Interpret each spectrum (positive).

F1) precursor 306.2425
(88.076 | 73.3)[C4H10NO+] (134.096 | 52.3)[C9H12N+] (149.096 | 8.4)[C10H13O+] (207.101 | 7.1) (219.174 | 100.0)[C15H23O+] (220.177 | 20.7) (306.242 | 76.6)[precursor]
Best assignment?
The ion is C19H32NO2+. It comes off at 240 s.

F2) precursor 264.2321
(149.096 | 8.6)[C10H13O+] (219.174 | 100.0)[C15H23O+] (220.177 | 20.0) (264.232 | 74.1)[precursor]
Best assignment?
The ion is C17H30NO+. Likely class: Benzene and substituted derivatives. It comes off at 241 s.

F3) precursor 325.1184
(94.064 | 10.5)[C6H8N+] (149.060 | 7.1)[C9H9O2+] (158.060 | 12.7)[C10H8NO+] (160.076 | 10.0)[C10H10NO+] (176.070 | 100.0)[C10H10NO2+] (177.074 | 14.2) (204.065 | 32.9)[C11H10NO3+] (205.069 | 4.7) (279.112 | 6.2)[C17H15N2O2+] (307.107 | 7.9)[C18H15N2O3+]
Which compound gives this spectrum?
Likely formula C18H16N2O4 ([M+H]+, ion C18H17N2O4+). It comes off at 244 s.

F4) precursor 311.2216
(81.070 | 43.6)[C6H9+] (93.070 | 44.1)[C7H9+] (95.086 | 52.4)[C7H11+] (107.086 | 43.4)[C8H11+] (109.101 | 44.6)[C8H13+] (121.101 | 42.0)[C9H13+] (188.070 | 51.8) (204.065 | 52.9) (293.210 | 100.0)[C18H29O3+] (294.247 | 65.7)
Identity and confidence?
The ion is C18H31O4+. It comes off at 245 s.

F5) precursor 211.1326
(81.034 | 96.3)[C5H5O+] (83.086 | 49.6)[C6H11+] (94.066 | 49.5) (95.050 | 53.5)[C6H7O+] (99.044 | 56.5)[C5H7O2+] (133.101 | 48.5)[C10H13+] (149.060 | 69.9)[C9H9O2+] (153.091 | 65.5)[C9H13O2+] (193.122 | 100.0)[C12H17O2+] (211.133 | 49.0)[precursor]
What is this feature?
The ion is C12H19O3+. It comes off at 245 s.

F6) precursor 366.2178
(99.044 | 6.5)[C5H7O2+] (127.124 | 7.5) (157.122 | 16.2)[C9H17O2+] (174.128 | 25.7)[C12H16N+] (175.131 | 9.4) (212.118 | 39.4)[C13H14N3+] (213.122 | 6.6) (348.207 | 16.2)[C22H26N3O+] (349.208 | 6.0) (366.217 | 100.0)[precursor]
What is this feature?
Ion formula probably C22H28N3O2+. It comes off at 249 s.

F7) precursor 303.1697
(85.102 | 26.0)[C6H13+] (98.024 | 100.0)[C4H4NO2+] (99.027 | 5.2) (137.060 | 7.3)[C8H9O2+] (174.055 | 4.4)[C10H8NO2+] (182.117 | 72.2)[C10H16NO2+] (183.121 | 9.5) (191.082 | 4.2)[C10H11N2O2+] (303.169 | 6.4)[precursor]
Best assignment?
Ion formula probably C17H23N2O3+. It comes off at 256 s.

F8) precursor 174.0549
(128.050 | 7.6)[C9H6N+] (132.044 | 19.3)[C8H6NO+] (146.060 | 82.3)[C9H8NO+] (147.063 | 8.9) (174.055 | 100.0)[precursor]
Which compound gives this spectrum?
The ion is C10H8NO2+. It comes off at 264 s.

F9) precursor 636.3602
(83.086 | 25.6)[C6H11+] (95.086 | 33.9)[C7H11+] (97.102 | 35.1)[C7H13+] (107.086 | 23.4)[C8H11+] (125.096 | 72.6)[C8H13O+] (189.112 | 74.8)[C9H17O4+] (213.112 | 28.0)[C11H17O4+] (227.127 | 100.0)[C12H19O4+] (413.217 | 29.4)[C21H33O8+] (431.227 | 34.3)[C21H35O9+]
Identity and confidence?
Likely formula C30H50O13 ([M+NH4]+, ion C30H54NO13+). It comes off at 273 s.

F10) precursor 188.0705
(91.055 | 7.1)[C7H7+] (118.065 | 3.2)[C8H8N+] (132.081 | 4.8)[C9H10N+] (142.065 | 10.4)[C10H8N+] (146.060 | 25.2)[C9H8NO+] (147.063 | 2.8) (160.076 | 69.8)[C10H10NO+] (161.079 | 8.9) (170.060 | 9.2)[C11H8NO+] (188.070 | 100.0)[precursor]
Best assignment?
The ion is C11H10NO2+. It comes off at 275 s.

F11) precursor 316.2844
(83.086 | 5.2)[C6H11+] (95.086 | 5.2)[C7H11+] (216.065 | 5.6) (233.092 | 6.1) (280.263 | 7.8)[C18H34NO+] (281.252 | 12.0) (298.241 | 4.4) (298.274 | 100.0)[C18H36NO2+] (299.277 | 25.3) (316.285 | 5.3)[precursor]
Which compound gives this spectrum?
Likely formula C18H37NO3 ([M+H]+, ion C18H38NO3+). It comes off at 276 s.

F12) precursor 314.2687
(81.070 | 9.2)[C6H9+] (83.086 | 8.6)[C6H11+] (95.086 | 14.4)[C7H11+] (97.102 | 7.1)[C7H13+] (109.101 | 9.5)[C8H13+] (281.247 | 8.6) (296.258 | 100.0)[C18H34NO2+] (297.266 | 20.2) (298.274 | 62.4) (314.268 | 25.2)[precursor]
What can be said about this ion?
The ion is C18H36NO3+. It comes off at 280 s.

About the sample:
Study organism: Bike
MS platform: Q Exactive
Preparation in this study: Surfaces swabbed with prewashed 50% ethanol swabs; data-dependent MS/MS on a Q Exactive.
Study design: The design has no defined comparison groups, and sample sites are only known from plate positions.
Extract: 50% ethanol swab
Material: swab of bike, helmet or lock surface
Setting: bike and helmet surfaces
Dataset: Wide MS Course Human Habitat Group 1
